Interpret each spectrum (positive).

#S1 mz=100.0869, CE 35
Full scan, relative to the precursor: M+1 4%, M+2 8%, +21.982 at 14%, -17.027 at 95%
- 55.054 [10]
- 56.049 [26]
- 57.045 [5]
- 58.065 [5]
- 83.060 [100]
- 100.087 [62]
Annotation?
Ion C4H10N3+, likely [M+H]+ of C4H9N3; structure open. Confidence 0.79. RT = 387 s.
Peak assignments: m/z 56.049 C3H6N+ loss of CH4N2 | m/z 57.045 C2H5N2+ loss of C2H5N | m/z 58.065 C3H8N+ loss of CH2N2 | m/z 83.060 C4H7N2+ loss of NH3 | m/z 100.087 C4H10N3+ precursor

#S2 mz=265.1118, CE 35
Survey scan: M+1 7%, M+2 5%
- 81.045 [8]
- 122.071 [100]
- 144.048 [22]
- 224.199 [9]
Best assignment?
Ion formula C12H17N4OS+; adduct and structure open. Likely class: Diazines. Confidence 1.00. RT = 386 s.
Peak assignments: m/z 81.045 C4H5N2+ | m/z 122.071 C6H8N3+ | m/z 144.048 C6H10NOS+

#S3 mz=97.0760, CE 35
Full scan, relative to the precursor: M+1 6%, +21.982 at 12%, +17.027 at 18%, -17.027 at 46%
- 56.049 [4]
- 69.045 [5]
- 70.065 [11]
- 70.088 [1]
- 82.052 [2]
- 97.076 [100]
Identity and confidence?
Ion formula C5H9N2+; adduct and structure open. Confidence 1.00. RT = 387 s.
Peak assignments: m/z 56.049 C3H6N+ loss of C2H3N | m/z 69.045 C3H5N2+ loss of C2H4 | m/z 70.065 C4H8N+ loss of HCN | m/z 97.076 C5H9N2+ precursor

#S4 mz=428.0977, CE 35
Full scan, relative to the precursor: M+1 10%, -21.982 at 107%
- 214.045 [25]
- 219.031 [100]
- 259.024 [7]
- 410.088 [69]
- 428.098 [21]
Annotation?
Not annotated. RT = 384 s

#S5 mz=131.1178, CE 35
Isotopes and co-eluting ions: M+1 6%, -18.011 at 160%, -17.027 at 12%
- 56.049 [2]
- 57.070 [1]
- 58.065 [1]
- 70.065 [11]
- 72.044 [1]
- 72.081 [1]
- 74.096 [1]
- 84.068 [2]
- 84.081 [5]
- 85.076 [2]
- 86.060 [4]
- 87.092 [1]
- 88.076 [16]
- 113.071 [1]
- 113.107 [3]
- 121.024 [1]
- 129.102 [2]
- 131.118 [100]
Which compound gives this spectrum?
Tentative: 1-Piperazineethanol (C6H14N2O, [M+H]+), OCCN1CCNCC1, or a close isomer. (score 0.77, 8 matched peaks). RT = 386 s.
Peak assignments: m/z 56.049 C3H6N+ loss of C3H9NO | m/z 58.065 C3H8N+ loss of C3H7NO | m/z 70.065 C4H8N+ loss of C2H7NO | m/z 84.081 C5H10N+ loss of CH5NO | m/z 88.076 C4H10NO+ loss of C2H5N | m/z 113.107 C6H13N2+ loss of H2O | m/z 131.118 C6H15N2O+ precursor

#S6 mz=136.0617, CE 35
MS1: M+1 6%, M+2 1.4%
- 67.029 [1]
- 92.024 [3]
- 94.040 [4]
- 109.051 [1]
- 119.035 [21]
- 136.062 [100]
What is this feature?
[M+H]+, C5H5N5, Nc1ncnc2[nH]cnc12, Adenine [level 2]. Class: Organoheterocyclic compounds / Imidazopyrimidines. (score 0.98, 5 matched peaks). RT = 389 s.
Peak assignments: m/z 67.029 C3H3N2+ loss of C2H3N3 | m/z 92.024 C4H2N3+ loss of CH4N2 | m/z 94.040 C4H4N3+ loss of CH2N2 | m/z 109.051 C4H5N4+ loss of HCN | m/z 119.035 C5H3N4+ loss of NH3 | m/z 136.062 C5H6N5+ precursor

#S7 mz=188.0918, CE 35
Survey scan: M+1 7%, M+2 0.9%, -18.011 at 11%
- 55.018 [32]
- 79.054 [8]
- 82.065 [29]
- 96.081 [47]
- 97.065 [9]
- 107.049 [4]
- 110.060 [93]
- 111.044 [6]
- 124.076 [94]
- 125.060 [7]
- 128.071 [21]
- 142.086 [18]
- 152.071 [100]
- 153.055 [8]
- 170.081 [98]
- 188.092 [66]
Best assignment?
Ion C8H14NO4+, likely [M+H]+ of C8H13NO4; structure open. Confidence 0.73. RT = 389 s.
Peak assignments: m/z 55.018 C3H3O+ | m/z 79.054 C6H7+ | m/z 82.065 C5H8N+ | m/z 96.081 C6H10N+ loss of C2H4O4 | m/z 97.065 C6H9O+ loss of C2H5NO3 | m/z 107.049 C7H7O+ loss of CH7NO3 | m/z 110.060 C6H8NO+ loss of C2H6O3 | m/z 111.044 C6H7O2+ loss of C2H7NO2 | m/z 124.076 C7H10NO+ loss of CH2O2 + H2O | m/z 125.060 C7H9O2+ loss of CH5NO2 | m/z 128.071 C6H10NO2+ loss of C2H4O2 | m/z 142.086 C7H12NO2+ loss of CH2O2 | m/z 152.071 C8H10NO2+ loss of 2 H2O | m/z 153.055 C8H9O3+ loss of H2O + NH3 | m/z 170.081 C8H12NO3+ loss of H2O | m/z 188.092 C8H14NO4+ precursor
Structure candidates for C8H13NO4 [M+H]+, most likely first: N=C(CCCC(=O)O)CCC(=O)O (in silico) 0.11 | not listed 0.89

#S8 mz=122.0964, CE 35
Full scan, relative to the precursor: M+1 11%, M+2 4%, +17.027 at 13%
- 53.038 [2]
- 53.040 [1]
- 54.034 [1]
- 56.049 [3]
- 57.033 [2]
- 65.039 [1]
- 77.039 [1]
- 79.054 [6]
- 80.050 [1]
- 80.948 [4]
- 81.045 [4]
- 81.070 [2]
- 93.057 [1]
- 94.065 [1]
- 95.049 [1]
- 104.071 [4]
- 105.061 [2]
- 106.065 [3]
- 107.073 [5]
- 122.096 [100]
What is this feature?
Ion C8H12N+, likely [M+H]+ of C8H11N; structure open. Likely class: Pyridines and derivatives. Confidence 0.95. RT = 386 s.
Peak assignments: m/z 53.038 C4H5+ loss of C4H7N | m/z 54.034 C3H4N+ loss of C5H8 | m/z 56.049 C3H6N+ loss of C5H6 | m/z 65.039 C5H5+ loss of C3H7N | m/z 77.039 C6H5+ loss of C2H7N | m/z 79.054 C6H7+ loss of C2H5N | m/z 80.050 C5H6N+ loss of C3H6 | m/z 81.070 C6H9+ loss of C2H3N | m/z 94.065 C6H8N+ loss of C2H4 | m/z 106.065 C7H8N+ loss of CH4 | m/z 107.073 C7H9N+• | m/z 122.096 C8H12N+ precursor
Structure candidates for C8H11N [M+H]+, most likely first: 2,4,6-Trimethylpyridine, Cc1cc(C)nc(C)c1 0.40 | 2,3,6-trimethylpyridine, Cc1ccc(C)c(C)n1 0.06 | not listed 0.54

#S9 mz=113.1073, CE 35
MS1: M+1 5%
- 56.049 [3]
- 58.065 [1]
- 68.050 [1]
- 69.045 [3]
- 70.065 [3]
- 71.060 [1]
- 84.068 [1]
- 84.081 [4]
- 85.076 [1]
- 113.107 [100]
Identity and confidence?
Tentative: 1,4-Diazabicyclo[2.2.2]octane (C6H12N2, [M+H]+), C1CN2CCN1CC2, or a close isomer. Class: Organoheterocyclic compounds > Diazinanes. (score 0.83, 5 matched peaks). RT = 385 s.
Peak assignments: m/z 56.049 C3H6N+ loss of C3H7N | m/z 58.065 C3H8N+ loss of C3H5N | m/z 70.065 C4H8N+ loss of C2H5N | m/z 84.081 C5H10N+ loss of CH3N | m/z 113.107 C6H13N2+ precursor

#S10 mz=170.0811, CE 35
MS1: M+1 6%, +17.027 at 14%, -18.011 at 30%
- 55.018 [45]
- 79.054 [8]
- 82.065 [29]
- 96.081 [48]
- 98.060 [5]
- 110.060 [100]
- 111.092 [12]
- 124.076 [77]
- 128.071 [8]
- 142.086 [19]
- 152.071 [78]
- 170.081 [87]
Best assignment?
Ion formula C8H12NO3+; adduct and structure open. Confidence 1.00. RT = 385 s.
Peak assignments: m/z 55.018 C3H3O+ | m/z 79.054 C6H7+ loss of C2H5NO3 | m/z 82.065 C5H8N+ loss of C3H4O3 | m/z 96.081 C6H10N+ loss of C2H2O3 | m/z 98.060 C5H8NO+ loss of C3H4O2 | m/z 110.060 C6H8NO+ loss of C2H4O2 | m/z 124.076 C7H10NO+ loss of CH2O2 | m/z 128.071 C6H10NO2+ loss of C2H2O | m/z 142.086 C7H12NO2+ loss of CO | m/z 152.071 C8H10NO2+ loss of H2O | m/z 170.081 C8H12NO3+ precursor

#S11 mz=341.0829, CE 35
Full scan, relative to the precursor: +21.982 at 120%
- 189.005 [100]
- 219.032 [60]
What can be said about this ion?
Not annotated. RT = 383 s

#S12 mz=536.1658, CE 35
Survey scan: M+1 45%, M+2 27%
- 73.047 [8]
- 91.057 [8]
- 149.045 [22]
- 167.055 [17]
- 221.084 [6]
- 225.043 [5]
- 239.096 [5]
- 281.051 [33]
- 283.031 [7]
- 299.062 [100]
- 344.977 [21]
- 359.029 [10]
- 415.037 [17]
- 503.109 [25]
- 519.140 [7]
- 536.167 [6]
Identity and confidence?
Unknown. RT = 388 s

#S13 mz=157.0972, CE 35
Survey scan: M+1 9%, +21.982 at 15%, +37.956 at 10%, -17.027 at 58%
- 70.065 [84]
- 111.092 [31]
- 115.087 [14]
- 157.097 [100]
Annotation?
Ion C7H13N2O2+, likely [M+H]+ of C7H12N2O2; structure open. Likely class: Carboxylic acids and derivatives. Confidence 0.89. RT = 390 s.
Peak assignments: m/z 70.065 C4H8N+ loss of C3H5NO2 | m/z 111.092 C6H11N2+ loss of CH2O2 | m/z 115.087 C5H11N2O+ loss of C2H2O | m/z 157.097 C7H13N2O2+ precursor
Structure candidates for C7H12N2O2 [M+H]+, most likely first: 4-Homoectoine, CC1=NCCCC(C(=O)O)N1 0.18 | not listed 0.82

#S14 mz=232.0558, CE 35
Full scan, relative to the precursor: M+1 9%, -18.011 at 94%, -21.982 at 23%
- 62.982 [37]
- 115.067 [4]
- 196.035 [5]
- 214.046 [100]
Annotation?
Unknown. RT = 388 s

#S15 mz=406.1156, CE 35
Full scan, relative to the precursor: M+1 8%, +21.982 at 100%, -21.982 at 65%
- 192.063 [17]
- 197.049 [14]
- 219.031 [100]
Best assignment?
Not annotated. RT = 382 s

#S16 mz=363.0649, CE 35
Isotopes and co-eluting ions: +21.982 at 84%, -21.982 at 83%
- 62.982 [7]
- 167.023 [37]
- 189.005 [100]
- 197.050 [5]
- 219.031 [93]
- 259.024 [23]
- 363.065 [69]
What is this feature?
Unassigned. RT = 383 s

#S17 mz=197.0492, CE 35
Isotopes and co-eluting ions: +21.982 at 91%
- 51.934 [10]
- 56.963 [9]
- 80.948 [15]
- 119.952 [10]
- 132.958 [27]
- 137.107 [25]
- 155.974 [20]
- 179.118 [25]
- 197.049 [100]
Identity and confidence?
No confident match or formula. RT = 388 s

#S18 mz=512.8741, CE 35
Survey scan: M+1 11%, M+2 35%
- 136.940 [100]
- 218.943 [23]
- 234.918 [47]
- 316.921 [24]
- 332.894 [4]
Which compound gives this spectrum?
Not annotated. RT = 392 s

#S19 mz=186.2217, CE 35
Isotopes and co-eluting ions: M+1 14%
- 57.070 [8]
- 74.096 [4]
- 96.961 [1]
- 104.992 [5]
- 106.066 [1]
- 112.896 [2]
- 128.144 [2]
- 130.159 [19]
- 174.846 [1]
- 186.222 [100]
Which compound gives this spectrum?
Ion formula C12H28N+; adduct and structure open. Likely class: Organonitrogen compounds. Confidence 1.00. RT = 389 s.
Peak assignments: m/z 57.070 C4H9+ | m/z 74.096 C4H12N+ | m/z 128.144 C8H18N+ loss of C4H10 | m/z 130.159 C8H20N+ loss of C4H8 | m/z 186.222 C12H28N+ precursor

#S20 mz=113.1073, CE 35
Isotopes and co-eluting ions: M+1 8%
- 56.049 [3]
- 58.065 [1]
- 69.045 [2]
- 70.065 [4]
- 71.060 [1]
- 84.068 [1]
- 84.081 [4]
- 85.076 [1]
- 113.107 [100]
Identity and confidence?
Level 2: 1,4-Diazabicyclo[2.2.2]octane | C6H12N2 | [M+H]+ | C1CN2CCN1CC2. Compound class: Diazinanes. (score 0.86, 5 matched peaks). RT = 390 s.
Peak assignments: m/z 56.049 C3H6N+ loss of C3H7N | m/z 58.065 C3H8N+ loss of C3H5N | m/z 70.065 C4H8N+ loss of C2H5N | m/z 84.081 C5H10N+ loss of CH3N | m/z 113.107 C6H13N2+ precursor

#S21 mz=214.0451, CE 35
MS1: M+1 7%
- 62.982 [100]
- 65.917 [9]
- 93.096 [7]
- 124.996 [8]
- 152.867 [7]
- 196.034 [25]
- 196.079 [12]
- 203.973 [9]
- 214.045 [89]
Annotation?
Not annotated. RT = 382 s

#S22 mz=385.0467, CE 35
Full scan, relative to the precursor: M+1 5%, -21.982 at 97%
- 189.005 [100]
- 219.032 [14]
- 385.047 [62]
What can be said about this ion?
Unassigned. RT = 385 s

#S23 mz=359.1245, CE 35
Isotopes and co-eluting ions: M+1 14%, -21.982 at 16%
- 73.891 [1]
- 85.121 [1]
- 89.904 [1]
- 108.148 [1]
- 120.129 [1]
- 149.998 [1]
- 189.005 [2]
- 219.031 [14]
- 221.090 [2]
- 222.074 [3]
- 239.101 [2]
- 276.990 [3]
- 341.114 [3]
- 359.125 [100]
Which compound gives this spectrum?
Unknown. RT = 387 s

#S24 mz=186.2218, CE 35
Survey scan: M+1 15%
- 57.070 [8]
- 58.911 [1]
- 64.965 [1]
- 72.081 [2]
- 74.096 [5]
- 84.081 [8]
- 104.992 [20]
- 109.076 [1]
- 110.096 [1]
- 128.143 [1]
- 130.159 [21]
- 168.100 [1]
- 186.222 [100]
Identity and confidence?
Ion formula C12H28N+; adduct and structure open. Likely class: Organonitrogen compounds. Confidence 1.00. RT = 384 s.
Peak assignments: m/z 57.070 C4H9+ | m/z 72.081 C4H10N+ | m/z 74.096 C4H12N+ | m/z 128.143 C8H18N+ loss of C4H10 | m/z 130.159 C8H20N+ loss of C4H8 | m/z 186.222 C12H28N+ precursor

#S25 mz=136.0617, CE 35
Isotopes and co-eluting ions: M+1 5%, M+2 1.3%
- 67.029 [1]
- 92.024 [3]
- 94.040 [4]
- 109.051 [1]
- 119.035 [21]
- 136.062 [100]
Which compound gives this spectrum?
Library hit: Adenine; C5H5N5; [M+H]+; Nc1ncnc2[nH]cnc12. Compound class: Organoheterocyclic compounds > Imidazopyrimidines. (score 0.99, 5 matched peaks). RT = 385 s.
Peak assignments: m/z 67.029 C3H3N2+ loss of C2H3N3 | m/z 92.024 C4H2N3+ loss of CH4N2 | m/z 94.040 C4H4N3+ loss of CH2N2 | m/z 109.051 C4H5N4+ loss of HCN | m/z 119.035 C5H3N4+ loss of NH3 | m/z 136.062 C5H6N5+ precursor

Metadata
Organism: Homo sapiens
Acquired on: Thermo Orbitrap Fusion Lumos Tribrid
Method: HILIC positive mode
Clinical group: leukemia
Material: pre-infusion CD19 CAR-T cells
Sample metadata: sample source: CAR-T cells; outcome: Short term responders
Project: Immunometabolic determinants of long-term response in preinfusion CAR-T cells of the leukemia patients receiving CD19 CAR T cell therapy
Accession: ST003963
